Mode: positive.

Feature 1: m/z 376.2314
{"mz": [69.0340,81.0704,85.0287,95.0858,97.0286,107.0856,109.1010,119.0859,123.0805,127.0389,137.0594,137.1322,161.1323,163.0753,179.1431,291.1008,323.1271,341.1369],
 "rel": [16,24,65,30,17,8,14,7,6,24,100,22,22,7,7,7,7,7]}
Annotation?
Ion C18H34NO7+, likely [M+NH4]+ of C18H30O7; structure open. It comes off at 8.5 min.
Peak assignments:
  69.0340 = C4H5O+
  81.0704 = C6H9+
  85.0287 = C4H5O2+
  95.0858 = C7H11+
  97.0286 = C5H5O2+
  107.0856 = C8H11+
  109.1010 = C8H13+
  119.0859 = C9H11+
  123.0805 = C8H11O+
  127.0389 = C6H7O3+
  137.0594 = C8H9O2+
  137.1322 = C10H17+
  161.1323 = C12H17+
  163.0753 = C10H11O2+
  179.1431 = C12H19O+ (loss of C6H15NO6)

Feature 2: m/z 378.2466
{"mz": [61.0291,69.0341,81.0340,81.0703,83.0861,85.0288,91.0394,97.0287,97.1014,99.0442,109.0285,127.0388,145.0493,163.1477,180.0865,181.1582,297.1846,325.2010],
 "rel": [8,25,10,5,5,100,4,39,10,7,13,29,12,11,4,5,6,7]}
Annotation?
Ion C18H36NO7+, likely [M+NH4]+ of C18H32O7; structure open. It comes off at 8.7 min.
Peak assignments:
  61.0291 = C2H5O2+
  69.0341 = C4H5O+
  81.0340 = C5H5O+
  81.0703 = C6H9+
  83.0861 = C6H11+
  85.0288 = C4H5O2+
  91.0394 = C3H7O3+
  97.0287 = C5H5O2+
  97.1014 = C7H13+
  99.0442 = C5H7O2+
  109.0285 = C6H5O2+
  127.0388 = C6H7O3+
  145.0493 = C6H9O4+
  163.1477 = C12H19+
  180.0865 = C6H14NO5+ (loss of C12H22O2)
  181.1582 = C12H21O+ (loss of C6H15NO6)
  325.2010 = C18H29O5+ (loss of 2 H2O + NH3)

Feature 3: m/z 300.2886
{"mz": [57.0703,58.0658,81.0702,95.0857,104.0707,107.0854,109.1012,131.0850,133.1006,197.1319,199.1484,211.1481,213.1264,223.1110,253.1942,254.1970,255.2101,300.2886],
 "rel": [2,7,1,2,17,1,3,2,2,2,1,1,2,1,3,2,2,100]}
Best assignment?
Ion formula C18H38NO2+; adduct and structure open. It comes off at 8.8 min.
Peak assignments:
  57.0703 = C4H9+
  58.0658 = C3H8N+
  81.0702 = C6H9+
  95.0857 = C7H11+
  104.0707 = C4H10NO2+ (loss of C14H28)
  107.0854 = C8H11+ (loss of C10H27NO2)
  109.1012 = C8H13+ (loss of C10H25NO2)
  133.1006 = C10H13+ (loss of C8H25NO2)
  300.2886 = C18H38NO2+ (precursor)

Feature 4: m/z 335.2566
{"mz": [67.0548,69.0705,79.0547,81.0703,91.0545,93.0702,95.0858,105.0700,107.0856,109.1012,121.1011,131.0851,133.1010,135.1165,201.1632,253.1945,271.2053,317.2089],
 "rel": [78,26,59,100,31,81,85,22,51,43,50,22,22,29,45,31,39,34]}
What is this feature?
Ion formula C21H35O3+; adduct and structure open. May be an in-source fragment. It comes off at 8.8 min.
Peak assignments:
  67.0548 = C5H7+
  69.0705 = C5H9+
  79.0547 = C6H7+
  81.0703 = C6H9+
  91.0545 = C7H7+
  93.0702 = C7H9+
  95.0858 = C7H11+
  105.0700 = C8H9+
  107.0856 = C8H11+
  109.1012 = C8H13+
  121.1011 = C9H13+
  131.0851 = C10H11+
  133.1010 = C10H13+
  135.1165 = C10H15+
  201.1632 = C15H21+ (loss of C6H14O3)
  253.1945 = C19H25+ (loss of C2H10O3)
  271.2053 = C19H27O+ (loss of C2H8O2)

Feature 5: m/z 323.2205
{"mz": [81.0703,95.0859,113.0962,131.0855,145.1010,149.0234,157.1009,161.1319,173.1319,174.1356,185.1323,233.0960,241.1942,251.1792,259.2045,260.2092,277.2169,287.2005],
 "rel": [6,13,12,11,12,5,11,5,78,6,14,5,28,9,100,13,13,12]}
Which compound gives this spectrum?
Ion C19H31O4+, likely [M+H]+ of C19H30O4; structure open. It comes off at 8.9 min.
Peak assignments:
  81.0703 = C6H9+
  95.0859 = C7H11+
  113.0962 = C7H13O+
  131.0855 = C10H11+ (loss of C9H20O4)
  145.1010 = C11H13+ (loss of C8H18O4)
  149.0234 = C8H5O3+ (loss of C11H26O)
  157.1009 = C12H13+ (loss of C7H18O4)
  161.1319 = C12H17+ (loss of C7H14O4)
  173.1319 = C13H17+ (loss of C6H14O4)
  241.1942 = C18H25+ (loss of CH6O4)
  251.1792 = C19H23+ (loss of H8O4)
  259.2045 = C18H27O+ (loss of CH2O2 + H2O)
  277.2169 = C18H29O2+ (loss of CH2O2)
  287.2005 = C19H27O2+ (loss of 2 H2O)

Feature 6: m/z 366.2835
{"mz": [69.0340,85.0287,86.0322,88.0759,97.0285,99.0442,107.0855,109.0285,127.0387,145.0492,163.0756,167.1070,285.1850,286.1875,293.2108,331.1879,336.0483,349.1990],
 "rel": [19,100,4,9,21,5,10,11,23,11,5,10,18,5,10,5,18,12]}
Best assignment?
Ion C18H40NO6+, likely [M+NH4]+ of C18H36O6; structure open. It comes off at 8.9 min.
Structure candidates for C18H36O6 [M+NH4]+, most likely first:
  Lauryl glucoside, CCCCCCCCCCCCOC1OC(CO)C(O)C(O)C1O: 0.25
  something else: 0.75
Peak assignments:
  69.0340 = C4H5O+
  85.0287 = C4H5O2+
  97.0285 = C5H5O2+
  99.0442 = C5H7O2+
  107.0855 = C8H11+
  109.0285 = C6H5O2+
  127.0387 = C6H7O3+
  145.0492 = C6H9O4+
  163.0756 = C10H11O2+
  167.1070 = C10H15O2+ (loss of C8H25NO4)

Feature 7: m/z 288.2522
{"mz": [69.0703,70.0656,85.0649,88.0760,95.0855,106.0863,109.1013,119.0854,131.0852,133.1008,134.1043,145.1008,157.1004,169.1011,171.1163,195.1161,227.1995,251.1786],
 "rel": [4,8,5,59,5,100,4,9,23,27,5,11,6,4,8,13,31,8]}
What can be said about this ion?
Formula C16H33NO3, ion [M+H]+. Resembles Lauryl diethanolamide (CCCCCCCCCCCC(=O)N(CCO)CCO) but not peak for peak; possibly an isomer. The spectrum does not place double bonds or branches. It comes off at 9.0 min.
Peak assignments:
  70.0656 = C4H8N+
  88.0760 = C4H10NO+
  95.0855 = C7H11+ (loss of C9H23NO3)
  106.0863 = C4H12NO2+ (loss of C12H22O)
  109.1013 = C8H13+ (loss of C8H21NO3)
  227.1995 = C14H27O2+ (loss of C2H7NO)

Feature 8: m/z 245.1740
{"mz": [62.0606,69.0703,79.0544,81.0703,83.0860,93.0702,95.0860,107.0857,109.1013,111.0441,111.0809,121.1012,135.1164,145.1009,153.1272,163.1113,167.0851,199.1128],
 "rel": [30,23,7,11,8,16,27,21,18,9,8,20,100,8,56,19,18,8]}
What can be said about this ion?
Ion C13H25O4+, likely [M+H]+ of C13H24O4; structure open. It comes off at 9.2 min.
Peak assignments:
  69.0703 = C5H9+ (loss of C8H16O4)
  79.0544 = C6H7+ (loss of C7H18O4)
  81.0703 = C6H9+ (loss of C7H16O4)
  83.0860 = C6H11+ (loss of C7H14O4)
  93.0702 = C7H9+ (loss of C6H16O4)
  95.0860 = C7H11+ (loss of C6H14O4)
  107.0857 = C8H11+ (loss of C5H14O4)
  109.1013 = C8H13+ (loss of C5H12O4)
  111.0441 = C6H7O2+ (loss of C7H18O2)
  111.0809 = C7H11O+ (loss of C6H14O3)
  121.1012 = C9H13+ (loss of C4H12O4)
  135.1164 = C10H15+ (loss of C3H10O4)
  145.1009 = C11H13+ (loss of C2H12O4)
  153.1272 = C10H17O+ (loss of C3H8O3)
  163.1113 = C11H15O+ (loss of C2H10O3)

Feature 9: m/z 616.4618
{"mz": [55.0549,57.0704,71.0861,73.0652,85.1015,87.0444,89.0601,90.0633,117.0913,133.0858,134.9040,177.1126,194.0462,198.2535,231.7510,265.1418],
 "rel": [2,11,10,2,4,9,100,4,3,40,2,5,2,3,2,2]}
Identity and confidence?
Ion C30H66NO11+, likely [M+NH4]+ of C30H62O11; structure open. It comes off at 9.2 min.
Structure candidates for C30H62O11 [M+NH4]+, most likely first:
  CCCCCCCCCCOCCOCCOCCOCCOCCOCCOCCOCCOCCOCCO: 0.46
  something else: 0.54
Peak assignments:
  57.0704 = C4H9+
  71.0861 = C5H11+
  87.0444 = C4H7O2+
  89.0601 = C4H9O2+
  133.0858 = C6H13O3+
  177.1126 = C8H17O4+

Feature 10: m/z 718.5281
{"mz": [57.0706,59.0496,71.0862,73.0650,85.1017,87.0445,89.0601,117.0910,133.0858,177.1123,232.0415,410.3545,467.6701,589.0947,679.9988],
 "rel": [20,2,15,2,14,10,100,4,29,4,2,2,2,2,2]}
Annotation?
Ion C35H76NO13+, likely [M+NH4]+ of C35H72O13; structure open. It comes off at 9.5 min.
Structure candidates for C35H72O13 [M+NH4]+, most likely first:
  CCCCCCCCCCCOCCOCCOCCOCCOCCOCCOCCOCCOCCOCCOCCOCCO: 0.48
  something else: 0.52
Peak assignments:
  57.0706 = C4H9+
  71.0862 = C5H11+
  85.1017 = C6H13+
  87.0445 = C4H7O2+
  89.0601 = C4H9O2+
  133.0858 = C6H13O3+

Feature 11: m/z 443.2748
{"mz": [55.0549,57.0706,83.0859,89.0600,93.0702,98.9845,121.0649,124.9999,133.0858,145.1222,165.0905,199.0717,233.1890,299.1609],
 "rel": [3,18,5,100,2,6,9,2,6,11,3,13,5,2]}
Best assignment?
Ion C20H44O8P+, likely [M+H]+ of C20H43O8P; structure open. It comes off at 9.6 min.
Structure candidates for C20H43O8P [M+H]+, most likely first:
  CCCCOCCOCCOP(=O)(OCCOCCCC)OCCOCCCC (in silico): 0.09
  CCCCOCCOCCOP(=O)(OCCCC)OCCOCCOCCCC (in silico): 0.08
  something else: 0.83
Peak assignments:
  57.0706 = C4H9+
  83.0859 = C6H11+
  89.0600 = C4H9O2+
  98.9845 = H4O4P+
  121.0649 = C8H9O+
  133.0858 = C6H13O3+
  145.1222 = C8H17O2+
  233.1890 = C16H25O+

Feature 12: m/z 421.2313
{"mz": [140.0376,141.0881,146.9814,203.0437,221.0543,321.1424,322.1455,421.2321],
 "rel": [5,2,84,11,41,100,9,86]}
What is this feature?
Ion formula C18H39NaO7P+; adduct and structure open. It comes off at 9.6 min.
Peak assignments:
  146.9814 = C2H5NaO4P+
  203.0437 = C6H13NaO4P+
  221.0543 = C6H15NaO5P+
  321.1424 = C12H27NaO6P+ (loss of C6H12O)
  421.2321 = C18H39NaO7P+ (precursor)

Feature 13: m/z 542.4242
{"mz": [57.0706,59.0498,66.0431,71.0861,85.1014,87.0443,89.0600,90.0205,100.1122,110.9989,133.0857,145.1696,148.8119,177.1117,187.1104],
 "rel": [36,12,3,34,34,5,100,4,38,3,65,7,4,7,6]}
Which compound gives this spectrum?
Ion formula C27H60NO9+; adduct and structure open. It comes off at 9.6 min.
Peak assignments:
  57.0706 = C4H9+
  59.0498 = C3H7O+
  71.0861 = C5H11+
  85.1014 = C6H13+
  87.0443 = C4H7O2+
  89.0600 = C4H9O2+
  133.0857 = C6H13O3+
  177.1117 = C8H17O4+

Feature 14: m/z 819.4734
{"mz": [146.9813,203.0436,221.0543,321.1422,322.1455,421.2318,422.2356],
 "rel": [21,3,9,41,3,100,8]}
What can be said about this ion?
Ion formula C36H78NaO14P2+; adduct and structure open. It comes off at 9.6 min.
Peak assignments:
  221.0543 = C6H15NaO5P+
  321.1422 = C12H27NaO6P+
  421.2318 = C18H39NaO7P+

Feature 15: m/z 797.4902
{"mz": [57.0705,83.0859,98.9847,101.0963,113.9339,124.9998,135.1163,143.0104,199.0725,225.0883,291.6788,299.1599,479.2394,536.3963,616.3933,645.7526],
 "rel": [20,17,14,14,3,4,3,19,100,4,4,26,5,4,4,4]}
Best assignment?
Ion formula C36H79O14P2+; adduct and structure open. It comes off at 9.6 min.
Structure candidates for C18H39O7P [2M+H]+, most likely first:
  Tri(butoxyethyl)phosphate, CCCCOCCOP(=O)(OCCOCCCC)OCCOCCCC: 0.30
  something else: 0.70
Peak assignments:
  57.0705 = C4H9+
  83.0859 = C6H11+
  98.9847 = H4O4P+
  101.0963 = C6H13O+
  143.0104 = C2H8O5P+
  199.0725 = C6H16O5P+

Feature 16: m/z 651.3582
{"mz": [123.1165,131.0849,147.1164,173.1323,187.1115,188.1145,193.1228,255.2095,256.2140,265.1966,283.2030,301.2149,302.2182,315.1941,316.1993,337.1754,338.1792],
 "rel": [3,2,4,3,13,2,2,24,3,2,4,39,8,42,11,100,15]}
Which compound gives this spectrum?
Not annotated. It comes off at 9.6 min.

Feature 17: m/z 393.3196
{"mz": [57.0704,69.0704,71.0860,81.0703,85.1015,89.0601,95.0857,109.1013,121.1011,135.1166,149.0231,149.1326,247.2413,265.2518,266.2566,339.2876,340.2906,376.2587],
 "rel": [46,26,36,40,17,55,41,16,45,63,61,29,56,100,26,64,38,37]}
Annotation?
Ion formula C21H45O6+; adduct and structure open. Another ion of the same compound would help confirm this. It comes off at 9.8 min.
Peak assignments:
  57.0704 = C4H9+
  69.0704 = C5H9+
  71.0860 = C5H11+
  81.0703 = C6H9+
  85.1015 = C6H13+
  95.0857 = C7H11+
  109.1013 = C8H13+
  121.1011 = C9H13+
  135.1166 = C10H15+
  149.1326 = C11H17+
  247.2413 = C18H31+ (loss of C3H14O6)
  265.2518 = C18H33O+ (loss of C3H12O5)
  339.2876 = C21H39O3+ (loss of 3 H2O)

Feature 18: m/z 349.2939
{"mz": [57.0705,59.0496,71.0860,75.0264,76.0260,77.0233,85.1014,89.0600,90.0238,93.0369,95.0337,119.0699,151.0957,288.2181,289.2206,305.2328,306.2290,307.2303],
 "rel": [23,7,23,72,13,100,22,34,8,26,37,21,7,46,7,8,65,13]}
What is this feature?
Ion formula C19H41O5+; adduct and structure open. Another ion of the same compound would help confirm this. It comes off at 9.8 min.
Peak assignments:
  57.0705 = C4H9+
  59.0496 = C3H7O+
  71.0860 = C5H11+
  77.0233 = C2H5O3+
  85.1014 = C6H13+
  95.0337 = C2H7O4+
  119.0699 = C5H11O3+
  151.0957 = C6H15O4+ (loss of C13H26O)
  305.2328 = C16H33O5+ (loss of C3H8)

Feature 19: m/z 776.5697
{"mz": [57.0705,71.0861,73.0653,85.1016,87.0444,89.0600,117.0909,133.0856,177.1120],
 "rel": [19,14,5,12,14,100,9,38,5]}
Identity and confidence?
Ion C38H82NO14+, likely [M+NH4]+ of C38H78O14; structure open. It comes off at 9.8 min.
Structure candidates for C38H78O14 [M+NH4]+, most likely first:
  CCCCCCCCCCCCOCCOCCOCCOCCOCCOCCOCCOCCOCCOCCOCCOCCOCCO: 0.47
  something else: 0.53
Peak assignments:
  57.0705 = C4H9+
  71.0861 = C5H11+
  73.0653 = C4H9O+
  85.1016 = C6H13+
  87.0444 = C4H7O2+
  89.0600 = C4H9O2+
  117.0909 = C6H13O2+
  133.0856 = C6H13O3+
  177.1120 = C8H17O4+

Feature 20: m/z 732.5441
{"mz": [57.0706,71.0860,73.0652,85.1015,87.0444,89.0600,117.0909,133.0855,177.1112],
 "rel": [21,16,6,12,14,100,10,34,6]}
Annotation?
Ion C36H78NO13+, likely [M+NH4]+ of C36H74O13; structure open. It comes off at 9.8 min.
Structure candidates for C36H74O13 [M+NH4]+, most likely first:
  CCCCCCCCCCCCOCCOCCOCCOCCOCCOCCOCCOCCOCCOCCOCCOCCO: 0.46
  something else: 0.54
Peak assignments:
  57.0706 = C4H9+
  71.0860 = C5H11+
  73.0652 = C4H9O+
  85.1015 = C6H13+
  87.0444 = C4H7O2+
  89.0600 = C4H9O2+
  117.0909 = C6H13O2+
  133.0855 = C6H13O3+
  177.1112 = C8H17O4+

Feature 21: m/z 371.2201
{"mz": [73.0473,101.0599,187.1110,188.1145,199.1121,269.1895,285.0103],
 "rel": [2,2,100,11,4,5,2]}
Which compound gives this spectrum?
Ion formula C23H31O4+; adduct and structure open. It comes off at 9.9 min.
Peak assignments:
  187.1110 = C13H15O+ (loss of C10H16O3)
  269.1895 = C19H25O+ (loss of C4H6O3)

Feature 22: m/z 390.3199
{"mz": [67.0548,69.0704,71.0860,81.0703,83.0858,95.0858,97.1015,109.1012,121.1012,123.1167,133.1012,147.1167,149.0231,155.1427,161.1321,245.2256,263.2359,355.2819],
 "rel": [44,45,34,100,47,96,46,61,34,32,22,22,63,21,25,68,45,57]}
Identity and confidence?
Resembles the [M+NH4]+ spectrum of MG 18:2 (m/z 372.3108); the precursor differs by +H2O. Ion formula C21H44NO5+. The scaffold is a hypothesis. It comes off at 9.9 min.
Peak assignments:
  71.0860 = C5H11+
  81.0703 = C6H9+
  83.0858 = C6H11+
  95.0858 = C7H11+
  97.1015 = C7H13+
  109.1012 = C8H13+
  121.1012 = C9H13+
  123.1167 = C9H15+
  133.1012 = C10H13+
  147.1167 = C11H15+
  155.1427 = C10H19O+
  161.1321 = C12H17+
  245.2256 = C18H29+ (loss of C3H15NO5)
  263.2359 = C18H31O+ (loss of C3H13NO4)

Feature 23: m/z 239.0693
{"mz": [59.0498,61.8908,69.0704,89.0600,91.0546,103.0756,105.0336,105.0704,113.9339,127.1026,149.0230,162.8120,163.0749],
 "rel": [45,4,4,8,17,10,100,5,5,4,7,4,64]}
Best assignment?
Ion formula C15H11O3+; adduct and structure open. It comes off at 10.1 min.
Peak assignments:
  91.0546 = C7H7+ (loss of C8H4O3)
  105.0336 = C7H5O+ (loss of C8H6O2)
  149.0230 = C8H5O3+ (loss of C7H6)

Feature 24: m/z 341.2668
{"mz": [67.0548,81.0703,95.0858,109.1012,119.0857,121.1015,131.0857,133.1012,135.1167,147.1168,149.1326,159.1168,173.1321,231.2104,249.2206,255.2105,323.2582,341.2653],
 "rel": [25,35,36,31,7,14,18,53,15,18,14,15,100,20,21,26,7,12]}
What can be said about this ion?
Level 3: related to MG 18:3, with -C (-12.0000 Da). That gives C20H36O4 ([M+H]+). The scaffold is a hypothesis. It comes off at 10.2 min.
Peak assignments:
  67.0548 = C5H7+
  81.0703 = C6H9+
  95.0858 = C7H11+
  109.1012 = C8H13+
  119.0857 = C9H11+
  121.1015 = C9H13+
  131.0857 = C10H11+
  133.1012 = C10H13+
  135.1167 = C10H15+
  147.1168 = C11H15+ (loss of C9H22O4)
  149.1326 = C11H17+ (loss of C9H20O4)
  159.1168 = C12H15+ (loss of C8H22O4)
  173.1321 = C13H17+ (loss of C7H20O4)
  231.2104 = C17H27+ (loss of C3H10O4)
  249.2206 = C17H29O+ (loss of C3H8O3)
  341.2653 = C20H37O4+ (precursor)

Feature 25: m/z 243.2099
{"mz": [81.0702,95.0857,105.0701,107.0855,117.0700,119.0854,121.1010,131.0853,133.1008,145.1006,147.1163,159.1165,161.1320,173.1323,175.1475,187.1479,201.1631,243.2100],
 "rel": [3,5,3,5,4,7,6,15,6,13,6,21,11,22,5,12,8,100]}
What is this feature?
Ion formula C18H27+; adduct and structure open. It comes off at 10.2 min.
Peak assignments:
  81.0702 = C6H9+ (loss of C12H18)
  95.0857 = C7H11+ (loss of C11H16)
  105.0701 = C8H9+ (loss of C10H18)
  107.0855 = C8H11+ (loss of C10H16)
  117.0700 = C9H9+ (loss of C9H18)
  119.0854 = C9H11+ (loss of C9H16)
  121.1010 = C9H13+ (loss of C9H14)
  131.0853 = C10H11+ (loss of C8H16)
  133.1008 = C10H13+ (loss of C8H14)
  145.1006 = C11H13+ (loss of C7H14)
  147.1163 = C11H15+ (loss of C7H12)
  159.1165 = C12H15+ (loss of C6H12)
  161.1320 = C12H17+ (loss of C6H10)
  173.1323 = C13H17+ (loss of C5H10)
  175.1475 = C13H19+ (loss of C5H8)
  187.1479 = C14H19+ (loss of C4H8)
  201.1631 = C15H21+ (loss of C3H6)
  243.2100 = C18H27+ (precursor)

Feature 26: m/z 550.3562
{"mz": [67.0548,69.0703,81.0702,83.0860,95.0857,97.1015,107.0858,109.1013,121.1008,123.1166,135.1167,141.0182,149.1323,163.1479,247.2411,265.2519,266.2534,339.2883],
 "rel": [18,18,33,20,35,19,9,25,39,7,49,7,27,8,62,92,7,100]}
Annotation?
Ion C27H52NO10+, likely [M+NH4]+ of C27H48O10; structure open. It comes off at 10.4 min.
Structure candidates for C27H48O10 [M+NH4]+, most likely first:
  CCCCCCCCC=CCCCCCCCC(=O)OCC(O)COC1OC(C(=O)O)C(O)C(O)C1O (in silico): 0.06
  CCCCCCCCC=CCCCCCCCC(=O)OCC(CO)OC1OC(C(=O)O)C(O)C(O)C1O (in silico): 0.06
  something else: 0.88
Peak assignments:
  67.0548 = C5H7+
  69.0703 = C5H9+
  81.0702 = C6H9+
  83.0860 = C6H11+
  95.0857 = C7H11+
  97.1015 = C7H13+
  107.0858 = C8H11+
  109.1013 = C8H13+
  121.1008 = C9H13+
  123.1166 = C9H15+
  135.1167 = C10H15+
  141.0182 = C6H5O4+
  149.1323 = C11H17+
  163.1479 = C12H19+
  247.2411 = C18H31+
  265.2519 = C18H33O+
  339.2883 = C21H39O3+

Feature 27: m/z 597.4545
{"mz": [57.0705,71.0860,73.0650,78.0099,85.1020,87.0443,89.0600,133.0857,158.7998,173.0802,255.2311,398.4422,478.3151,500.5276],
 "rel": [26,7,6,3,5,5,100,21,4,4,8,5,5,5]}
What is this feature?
Ion C31H65O10+, likely [M+H]+ of C31H64O10; structure open. It comes off at 10.4 min.
Structure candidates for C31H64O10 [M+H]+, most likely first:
  CCCCCCCCCCCCCOCCOCCOCCOCCOCCOCCOCCOCCOCCO: 0.29
  CC(C)CCCCCCCCCCOCCOCCOCCOCCOCCOCCOCCOCCOCCO: 0.06
  CCCCCCCCCCC(C)COCCOCCOCCOCCOCCOCCOCCOCCOCCO: 0.03
  something else: 0.62
Peak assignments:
  57.0705 = C4H9+
  71.0860 = C5H11+
  73.0650 = C4H9O+
  85.1020 = C6H13+
  87.0443 = C4H7O2+
  89.0600 = C4H9O2+
  133.0857 = C6H13O3+
  255.2311 = C16H31O2+

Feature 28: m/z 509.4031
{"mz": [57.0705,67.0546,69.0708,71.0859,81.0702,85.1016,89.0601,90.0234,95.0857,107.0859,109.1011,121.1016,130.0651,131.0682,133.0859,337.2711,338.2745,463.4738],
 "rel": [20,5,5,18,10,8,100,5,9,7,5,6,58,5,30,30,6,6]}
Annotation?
Ion formula C27H57O8+; adduct and structure open. Another ion of the same compound would help confirm this. It comes off at 10.5 min.
Peak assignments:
  57.0705 = C4H9+
  67.0546 = C5H7+
  69.0708 = C5H9+
  71.0859 = C5H11+
  81.0702 = C6H9+
  85.1016 = C6H13+
  95.0857 = C7H11+
  107.0859 = C8H11+
  109.1011 = C8H13+
  121.1016 = C9H13+

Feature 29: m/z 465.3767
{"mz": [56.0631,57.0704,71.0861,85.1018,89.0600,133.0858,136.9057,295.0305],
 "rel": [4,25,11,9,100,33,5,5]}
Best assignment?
Ion C25H53O7+, likely [M+H]+ of C25H52O7; structure open. It comes off at 10.6 min.
Structure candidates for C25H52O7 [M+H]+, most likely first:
  CCCCCCCCCCCCCOCCOCCOCCOCCOCCOCCO: 0.30
  CC(C)CCCCCCCCCCOCCOCCOCCOCCOCCOCCO: 0.12
  something else: 0.58
Peak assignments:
  57.0704 = C4H9+
  71.0861 = C5H11+
  85.1018 = C6H13+

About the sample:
Organisms in the study include: Bacteria, Fungi
Instrument: Q Exactive Plus
Material: building material coupon swab
Setting: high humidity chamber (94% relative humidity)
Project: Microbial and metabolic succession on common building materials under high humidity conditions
